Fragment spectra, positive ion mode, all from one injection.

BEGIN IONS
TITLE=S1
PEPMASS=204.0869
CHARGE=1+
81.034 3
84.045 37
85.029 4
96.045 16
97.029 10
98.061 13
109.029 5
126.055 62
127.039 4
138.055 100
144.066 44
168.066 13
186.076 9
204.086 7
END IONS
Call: Level 2: N-acetylglucosamine | C8H15NO6 | [M+H-H2O]+ | CC(=O)NC1C(O)OC(CO)C(O)C1O Could also be N-Acetyl-D-Mannosamine (CC(=O)NC(C=O)C(O)C(O)C(O)CO). Class: Organic oxygen compounds / Organooxygen compounds. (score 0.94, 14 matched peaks). RT 0.7 min.
Assigned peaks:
  m/z 81.034 C5H5O+
  m/z 84.045 C4H6NO+
  m/z 96.045 C5H6NO+
  m/z 97.029 C5H5O2+
  m/z 98.061 C5H8NO+
  m/z 109.029 C6H5O2+
  m/z 126.055 C6H8NO2+
  m/z 127.039 C6H7O3+
  m/z 138.055 C7H8NO2+
  m/z 144.066 C6H10NO3+
  m/z 168.066 C8H10NO3+
  m/z 186.076 C8H12NO4+
  m/z 204.086 C8H14NO5+ precursor

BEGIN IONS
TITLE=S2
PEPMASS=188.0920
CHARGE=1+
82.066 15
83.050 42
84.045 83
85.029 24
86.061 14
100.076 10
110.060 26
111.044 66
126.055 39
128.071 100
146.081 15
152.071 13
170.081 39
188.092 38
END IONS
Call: The ion is C8H14NO4+. Class: Organooxygen compounds. RT 0.7 min.
Assigned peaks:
  m/z 82.066 C5H8N+
  m/z 83.050 C5H7O+
  m/z 84.045 C4H6NO+
  m/z 85.029 C4H5O2+
  m/z 86.061 C4H8NO+
  m/z 100.076 C5H10NO+
  m/z 110.060 C6H8NO+
  m/z 111.044 C6H7O2+
  m/z 126.055 C6H8NO2+
  m/z 128.071 C6H10NO2+
  m/z 146.081 C6H12NO3+
  m/z 152.071 C8H10NO2+
  m/z 170.081 C8H12NO3+
  m/z 188.092 C8H14NO4+ precursor

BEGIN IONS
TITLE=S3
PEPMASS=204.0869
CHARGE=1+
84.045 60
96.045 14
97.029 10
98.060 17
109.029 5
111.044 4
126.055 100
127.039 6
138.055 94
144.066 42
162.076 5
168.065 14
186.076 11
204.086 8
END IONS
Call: The ion is C8H14NO5+. Class: Organooxygen compounds. RT 0.8 min.
Assigned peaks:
  m/z 84.045 C4H6NO+
  m/z 96.045 C5H6NO+
  m/z 97.029 C5H5O2+
  m/z 98.060 C5H8NO+
  m/z 109.029 C6H5O2+
  m/z 111.044 C6H7O2+
  m/z 126.055 C6H8NO2+
  m/z 127.039 C6H7O3+
  m/z 138.055 C7H8NO2+
  m/z 144.066 C6H10NO3+
  m/z 162.076 C6H12NO4+
  m/z 168.065 C8H10NO3+
  m/z 186.076 C8H12NO4+
  m/z 204.086 C8H14NO5+ precursor

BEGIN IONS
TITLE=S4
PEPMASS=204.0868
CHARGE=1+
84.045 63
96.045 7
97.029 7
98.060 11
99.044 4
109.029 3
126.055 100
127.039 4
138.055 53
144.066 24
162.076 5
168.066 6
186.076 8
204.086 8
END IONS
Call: The ion is C8H14NO5+. Class: Organooxygen compounds. RT 0.9 min.
Assigned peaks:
  m/z 84.045 C4H6NO+
  m/z 96.045 C5H6NO+
  m/z 97.029 C5H5O2+
  m/z 98.060 C5H8NO+
  m/z 126.055 C6H8NO2+
  m/z 127.039 C6H7O3+
  m/z 138.055 C7H8NO2+
  m/z 144.066 C6H10NO3+
  m/z 162.076 C6H12NO4+
  m/z 168.066 C8H10NO3+
  m/z 186.076 C8H12NO4+
  m/z 204.086 C8H14NO5+ precursor

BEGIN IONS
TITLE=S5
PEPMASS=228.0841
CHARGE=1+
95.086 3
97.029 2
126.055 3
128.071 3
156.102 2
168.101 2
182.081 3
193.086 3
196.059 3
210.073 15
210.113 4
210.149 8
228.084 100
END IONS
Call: Ion C8H15NNaO5+, likely [M+Na]+ of C8H15NO5; structure open. RT 0.9 min.
Assigned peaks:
  m/z 95.086 C7H11+
  m/z 97.029 C5H5O2+
  m/z 126.055 C6H8NO2+
  m/z 128.071 C6H10NO2+
  m/z 196.059 C7H11NNaO4+
  m/z 210.073 C8H13NNaO4+
  m/z 228.084 C8H15NNaO5+ precursor

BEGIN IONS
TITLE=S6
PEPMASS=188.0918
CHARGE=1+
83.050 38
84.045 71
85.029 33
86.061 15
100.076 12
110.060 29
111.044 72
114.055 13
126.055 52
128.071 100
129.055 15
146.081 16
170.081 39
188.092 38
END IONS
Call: The ion is C8H14NO4+. Class: Organooxygen compounds. RT 1.0 min.
Assigned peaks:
  m/z 83.050 C5H7O+
  m/z 84.045 C4H6NO+
  m/z 85.029 C4H5O2+
  m/z 86.061 C4H8NO+
  m/z 100.076 C5H10NO+
  m/z 110.060 C6H8NO+
  m/z 111.044 C6H7O2+
  m/z 114.055 C5H8NO2+
  m/z 126.055 C6H8NO2+
  m/z 128.071 C6H10NO2+
  m/z 129.055 C6H9O3+
  m/z 146.081 C6H12NO3+
  m/z 170.081 C8H12NO3+
  m/z 188.092 C8H14NO4+ precursor

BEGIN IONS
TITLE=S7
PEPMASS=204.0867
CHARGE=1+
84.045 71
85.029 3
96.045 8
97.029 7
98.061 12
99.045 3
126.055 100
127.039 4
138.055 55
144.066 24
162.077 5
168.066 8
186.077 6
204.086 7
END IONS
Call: [M+H-H2O]+, C8H15NO6, O1C(O)C(NC(C)=O)C(O)C(O)C1CO, N-acetylglucosamine [level 2] Could also be N-Acetyl-D-Mannosamine (CC(=O)NC(C=O)C(O)C(O)C(O)CO). Belongs to Organic oxygen compounds > Organooxygen compounds. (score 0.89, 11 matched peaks). RT 1.0 min.
Assigned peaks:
  m/z 84.045 C4H6NO+
  m/z 85.029 C4H5O2+
  m/z 96.045 C5H6NO+
  m/z 97.029 C5H5O2+
  m/z 98.061 C5H8NO+
  m/z 99.045 C5H7O2+
  m/z 126.055 C6H8NO2+
  m/z 127.039 C6H7O3+
  m/z 138.055 C7H8NO2+
  m/z 144.066 C6H10NO3+
  m/z 168.066 C8H10NO3+
  m/z 186.077 C8H12NO4+
  m/z 204.086 C8H14NO5+ precursor

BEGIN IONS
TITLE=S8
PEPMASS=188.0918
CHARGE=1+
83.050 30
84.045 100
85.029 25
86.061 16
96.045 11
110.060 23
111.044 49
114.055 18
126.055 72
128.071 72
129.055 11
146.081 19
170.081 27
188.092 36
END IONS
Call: The ion is C8H14NO4+. Class: Organooxygen compounds. RT 1.1 min.
Assigned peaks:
  m/z 83.050 C5H7O+
  m/z 84.045 C4H6NO+
  m/z 85.029 C4H5O2+
  m/z 86.061 C4H8NO+
  m/z 96.045 C5H6NO+
  m/z 110.060 C6H8NO+
  m/z 111.044 C6H7O2+
  m/z 114.055 C5H8NO2+
  m/z 126.055 C6H8NO2+
  m/z 128.071 C6H10NO2+
  m/z 129.055 C6H9O3+
  m/z 146.081 C6H12NO3+
  m/z 170.081 C8H12NO3+
  m/z 188.092 C8H14NO4+ precursor

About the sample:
Source given for the study: environmental samples
Acquired on: Q Exactive
Study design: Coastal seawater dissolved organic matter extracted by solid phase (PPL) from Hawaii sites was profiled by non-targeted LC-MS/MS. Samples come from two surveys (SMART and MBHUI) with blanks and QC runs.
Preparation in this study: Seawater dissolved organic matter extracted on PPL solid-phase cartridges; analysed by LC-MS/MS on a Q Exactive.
This injection: material: seawater dissolved organic matter (PPL extract); extract: PPL solid phase extraction; setting: coastal survey (SMART)
Title: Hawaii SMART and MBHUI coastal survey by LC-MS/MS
Tags: DOM, Hawaii, Non-targeted LC-MS/MS
